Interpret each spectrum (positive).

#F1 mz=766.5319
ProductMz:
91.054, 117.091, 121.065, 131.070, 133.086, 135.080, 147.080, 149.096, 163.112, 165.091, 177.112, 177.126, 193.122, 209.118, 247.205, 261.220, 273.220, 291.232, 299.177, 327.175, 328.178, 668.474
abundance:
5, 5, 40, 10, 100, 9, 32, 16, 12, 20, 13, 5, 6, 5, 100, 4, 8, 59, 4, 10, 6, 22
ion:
C7H7+, C6H13O2+, C8H9O+, C6H11O3+, C6H13O3+, C9H11O+, C10H11O+, C10H13O+, C11H15O+, C10H13O2+, C8H17O4+, -, C12H17O2+, C12H17O3+, C17H27O+, C18H29O+, C19H29O+, C19H31O2+, -, C24H23O+, -, C37H66NO9+ (C2H10O4 lost)
Best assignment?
The ion is C39H76NO13+. Class: Phenol ethers. (p = 0.97). Eluted at 13.8 min.

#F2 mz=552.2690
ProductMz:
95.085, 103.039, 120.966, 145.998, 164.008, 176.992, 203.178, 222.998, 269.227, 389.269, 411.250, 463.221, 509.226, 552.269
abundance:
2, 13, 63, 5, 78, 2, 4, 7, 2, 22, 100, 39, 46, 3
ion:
-, C4H7O3+, -, C2H6NNaO3P+, C2H8NNaO4P+, -, -, C4H9NaO7P+, -, C24H37O4+, C24H36NaO4+, C23H37NaO6P+ (C3H7NO2 lost), C24H39NaO8P+ (C2H5N lost), C26H44NNaO8P+ (precursor)
Best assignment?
Ion C26H44NNaO8P+, likely [M+Na]+ of C26H44NO8P; structure open. Class: Glycerophospholipids. (p = 0.98). Eluted at 15.5 min.
Structure candidates for C26H44NO8P [M+Na]+, most likely first: 0.14 CCCCCC=CCC=CCC=CCC=CCCCC(=O)OC(COC=O)COP(=O)(O)OCCN (in silico); 0.06 CCCCCC=CCC=CCC=CCC=CCCCC(=O)OCC(COP(=O)(O)OCCN)OC=O (in silico); 0.80 not listed

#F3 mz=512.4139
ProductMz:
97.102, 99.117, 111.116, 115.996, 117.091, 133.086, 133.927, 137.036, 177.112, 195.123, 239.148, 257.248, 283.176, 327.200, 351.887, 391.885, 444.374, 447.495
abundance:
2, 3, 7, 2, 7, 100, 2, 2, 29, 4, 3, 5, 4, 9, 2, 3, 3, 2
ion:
-, -, C8H15+, -, C6H13O2+, C6H13O3+, -, -, C8H17O4+, C8H19O5+, -, C16H33O2+, -, C14H31O8+, -, -, -, -
Identity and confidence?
Ion C26H58NO8+, likely [M+NH4]+ of C26H54O8; structure open. Class: Organooxygen compounds. (p = 0.92). Eluted at 17.2 min.
Structure candidates for C26H54O8 [M+NH4]+, most likely first: 0.38 Dodecylheptaglycol, CCCCCCCCCCCCOCCOCCOCCOCCOCCOCCOCCO; 0.04 CCCCCCCCCCC(C)OCCOCCOCCOCCOCCOCCOCCO (in silico); 0.04 CCCCCCCC(CCCC)OCCOCCOCCOCCOCCOCCOCCO; 0.54 not listed

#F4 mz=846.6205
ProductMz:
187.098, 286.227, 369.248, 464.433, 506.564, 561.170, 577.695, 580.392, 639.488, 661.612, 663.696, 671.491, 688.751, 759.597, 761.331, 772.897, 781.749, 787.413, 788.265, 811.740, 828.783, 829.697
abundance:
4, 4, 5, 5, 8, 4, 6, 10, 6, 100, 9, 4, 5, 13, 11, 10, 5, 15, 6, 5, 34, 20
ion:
-, -, -, -, C35H72N+, -, -, -, -, C43H81O4+, -, -, -, -, -, -, -, -, -, -, -, -
What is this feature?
Lipid: PS 40:1 (C46H88NO10P, [M+H]+). Eluted at 22.3 min.

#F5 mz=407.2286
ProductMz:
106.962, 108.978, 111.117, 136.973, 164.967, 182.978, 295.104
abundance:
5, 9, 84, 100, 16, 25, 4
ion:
C2H3OS2+, C2H5OS2+, C8H15+, C3H5O2S2+, C4H5O3S2+, C4H7O4S2+, -
What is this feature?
Ion C20H39O4S2+, likely [M+H]+ of C20H38O4S2; structure open. (p = 0.97). Eluted at 28.4 min.
Structure candidates for C20H38O4S2 [M+H]+, most likely first: 0.14 CCCCC(CC)COC(=O)CSSCC(=O)OCC(CC)CCCC; 0.12 CC(C)CCCCCOC(=O)CSSCC(=O)OCCCCCC(C)C; 0.06 octyl 2-[(2-octoxy-2-oxoethyl)disulfanyl]acetate, CCCCCCCCOC(=O)CSSCC(=O)OCCCCCCCC; 0.68 not listed

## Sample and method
Sample origin: Homo sapiens
Acquired on: LTQ Orbitrap Velos
Method: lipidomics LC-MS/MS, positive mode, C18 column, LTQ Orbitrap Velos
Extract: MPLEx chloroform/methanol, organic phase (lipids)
Material: cultured lung cells, lipid extract
Strain: Calu-3
Time: 48 h
Treatment: pandemic H1N1 influenza virus (Cal04)
Project: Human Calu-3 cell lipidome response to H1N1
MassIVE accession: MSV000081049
